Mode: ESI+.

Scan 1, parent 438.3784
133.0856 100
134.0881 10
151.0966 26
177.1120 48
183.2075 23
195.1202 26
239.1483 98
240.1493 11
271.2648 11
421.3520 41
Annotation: Likely formula C23H48O6 ([M+NH4]+, ion C23H52NO6+). Class: Organooxygen compounds. Observed at 9.2 min.
Chance of each structure for C23H48O6 [M+NH4]+: 2-[2-[2-[2-(2-tridecoxyethoxy)ethoxy]ethoxy]ethoxy]ethanol, CCCCCCCCCCCCCOCCOCCOCCOCCOCCO: 21%; something else: 79%
Peak assignments: 421.3520 C23H49O6+ loss of NH3; 239.1483 C10H23O6+; 151.0966 C6H15O4+

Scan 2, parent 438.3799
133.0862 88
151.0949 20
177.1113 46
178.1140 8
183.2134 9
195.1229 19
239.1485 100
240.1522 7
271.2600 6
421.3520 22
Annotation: Likely formula C23H48O6 ([M+NH4]+, ion C23H52NO6+). Class: Organooxygen compounds. Observed at 9.2 min.
Chance of each structure for C23H48O6 [M+NH4]+: 2-[2-[2-[2-(2-tridecoxyethoxy)ethoxy]ethoxy]ethoxy]ethanol, CCCCCCCCCCCCCOCCOCCOCCOCCOCCO: 13%; CCCCCCCCCCCC(C)OCCOCCOCCOCCOCCO (in silico): 12%; something else: 75%
Peak assignments: 421.3520 C23H49O6+ loss of NH3; 239.1485 C10H23O6+; 195.1229 C8H19O5+; 151.0949 C6H15O4+

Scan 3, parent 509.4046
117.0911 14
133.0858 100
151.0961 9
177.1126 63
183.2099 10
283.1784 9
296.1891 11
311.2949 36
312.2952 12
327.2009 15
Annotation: Ion formula C27H57O8+; adduct and structure open. This ion alone may not settle the call. Observed at 9.1 min.
Peak assignments: 327.2009 C14H31O8+; 183.2099 C13H27+; 151.0961 C6H15O4+; 117.0911 C6H13O2+

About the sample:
Source given for the study: Homo sapiens
Acquired on: maXis
Sample: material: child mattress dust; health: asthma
Title: Mattress Dust
Accession: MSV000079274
